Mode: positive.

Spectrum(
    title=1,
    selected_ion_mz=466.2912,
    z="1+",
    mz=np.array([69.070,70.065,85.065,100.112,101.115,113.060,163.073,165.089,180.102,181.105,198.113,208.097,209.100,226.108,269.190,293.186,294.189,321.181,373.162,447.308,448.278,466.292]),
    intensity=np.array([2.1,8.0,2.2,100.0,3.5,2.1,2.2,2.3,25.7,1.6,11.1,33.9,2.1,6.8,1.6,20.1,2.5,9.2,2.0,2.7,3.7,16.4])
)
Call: Tentative composition C24H40N3O6+. RT = 265 s.
Annotated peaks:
- 466.292 C24H40N3O6+ (precursor)
- 321.181 C17H25N2O4+
- 293.186 C16H25N2O3+
- 226.108 C11H16NO4+
- 208.097 C11H14NO3+
- 198.113 C10H16NO3+
- 180.102 C10H14NO2+
- 100.112 C6H14N+
- 70.065 C4H8N+

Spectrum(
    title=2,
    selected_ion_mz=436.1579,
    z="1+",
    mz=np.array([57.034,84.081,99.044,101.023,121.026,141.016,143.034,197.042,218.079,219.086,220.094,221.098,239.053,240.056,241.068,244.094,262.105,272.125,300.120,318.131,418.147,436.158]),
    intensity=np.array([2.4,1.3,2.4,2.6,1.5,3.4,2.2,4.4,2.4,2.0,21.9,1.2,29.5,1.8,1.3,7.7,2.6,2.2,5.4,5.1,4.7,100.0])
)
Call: Likely formula C19H27NO9 ([M+Na]+, ion C19H27NNaO9+). RT = 206 s.
Annotated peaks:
- 436.158 C19H27NNaO9+ (precursor)
- 418.147 C19H25NNaO8+ loss of H2O
- 318.131 C15H21NNaO5+
- 300.120 C15H19NNaO4+
- 272.125 C14H19NNaO3+
- 262.105 C12H17NNaO4+
- 244.094 C12H15NNaO3+
- 241.068 C9H14NaO6+
- 239.053 C9H12NaO6+
- 220.094 C10H15NNaO3+
- 219.086 C9H15O6+
- 218.079 C10H13NNaO3+
- 197.042 C7H10NaO5+
- 143.034 C6H7O4+
- 141.016 C4H6NaO4+
- 121.026 C5H6NaO2+
- 101.023 C4H5O3+
- 99.044 C5H7O2+
- 84.081 C5H10N+
- 57.034 C3H5O+

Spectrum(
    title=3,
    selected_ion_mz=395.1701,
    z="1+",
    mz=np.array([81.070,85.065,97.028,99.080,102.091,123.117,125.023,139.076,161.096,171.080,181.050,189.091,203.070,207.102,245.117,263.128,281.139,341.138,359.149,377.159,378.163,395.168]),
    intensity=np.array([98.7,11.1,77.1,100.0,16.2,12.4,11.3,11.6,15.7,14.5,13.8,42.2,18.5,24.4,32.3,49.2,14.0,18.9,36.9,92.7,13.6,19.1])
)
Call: Likely formula C20H26O8 ([M+H]+, ion C20H27O8+). RT = 207 s.
Annotated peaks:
- 395.168 C20H27O8+ (precursor)
- 377.159 C20H25O7+ loss of H2O
- 359.149 C20H23O6+ loss of 2 H2O
- 341.138 C20H21O5+ loss of 3 H2O
- 281.139 C15H21O5+
- 263.128 C15H19O4+
- 245.117 C15H17O3+
- 207.102 C12H15O3+
- 203.070 C12H11O3+
- 189.091 C12H13O2+
- 181.050 C9H9O4+
- 171.080 C12H11O+
- 161.096 C11H13O+
- 139.076 C8H11O2+
- 125.023 C6H5O3+
- 123.117 C9H15+
- 99.080 C6H11O+
- 97.028 C5H5O2+
- 85.065 C5H9O+
- 81.070 C6H9+

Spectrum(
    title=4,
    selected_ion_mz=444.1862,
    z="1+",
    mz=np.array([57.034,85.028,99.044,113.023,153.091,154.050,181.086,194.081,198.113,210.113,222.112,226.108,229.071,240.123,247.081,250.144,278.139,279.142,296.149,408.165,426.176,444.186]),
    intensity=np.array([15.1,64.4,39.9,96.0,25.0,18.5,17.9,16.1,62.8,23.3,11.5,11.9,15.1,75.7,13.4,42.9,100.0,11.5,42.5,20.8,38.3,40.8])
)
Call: Ion formula C20H30NO10+; adduct and structure open. RT = 193 s.
Annotated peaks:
- 444.186 C20H30NO10+ (precursor)
- 426.176 C20H28NO9+ loss of H2O
- 408.165 C20H26NO8+ loss of 2 H2O
- 296.149 C15H22NO5+
- 278.139 C15H20NO4+
- 250.144 C14H20NO3+
- 247.081 C10H15O7+
- 240.123 C12H18NO4+
- 229.071 C10H13O6+
- 226.108 C11H16NO4+
- 222.112 C12H16NO3+
- 210.113 C11H16NO3+
- 198.113 C10H16NO3+
- 194.081 C10H12NO3+
- 181.086 C10H13O3+
- 154.050 C7H8NO3+
- 153.091 C9H13O2+
- 113.023 C5H5O3+
- 99.044 C5H7O2+
- 85.028 C4H5O2+
- 57.034 C3H5O+

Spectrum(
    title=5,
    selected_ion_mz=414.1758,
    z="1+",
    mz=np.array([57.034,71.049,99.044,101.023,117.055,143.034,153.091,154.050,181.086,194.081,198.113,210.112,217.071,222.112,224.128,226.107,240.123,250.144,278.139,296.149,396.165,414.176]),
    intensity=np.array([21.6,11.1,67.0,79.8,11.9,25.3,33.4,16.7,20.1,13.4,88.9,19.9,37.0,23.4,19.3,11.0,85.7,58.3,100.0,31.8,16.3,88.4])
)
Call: Ion formula C19H28NO9+; adduct and structure open. RT = 205 s.
Annotated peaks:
- 414.176 C19H28NO9+ (precursor)
- 396.165 C19H26NO8+ loss of H2O
- 296.149 C15H22NO5+
- 278.139 C15H20NO4+
- 250.144 C14H20NO3+
- 240.123 C12H18NO4+
- 226.107 C11H16NO4+
- 224.128 C12H18NO3+
- 222.112 C12H16NO3+
- 217.071 C9H13O6+
- 210.112 C11H16NO3+
- 198.113 C10H16NO3+
- 194.081 C10H12NO3+
- 181.086 C10H13O3+
- 154.050 C7H8NO3+
- 153.091 C9H13O2+
- 143.034 C6H7O4+
- 117.055 C5H9O3+
- 101.023 C4H5O3+
- 99.044 C5H7O2+
- 71.049 C4H7O+
- 57.034 C3H5O+

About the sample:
Species: Alternaria
Mass spectrometer: Q Exactive
Method: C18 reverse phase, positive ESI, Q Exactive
Material: fungal culture extract
Time: 3 weeks
Extract: ethyl acetate
Dataset: Chemical and Genetic Fungal Diversity
Keywords: LCMS, ALTERNARIA
Accession: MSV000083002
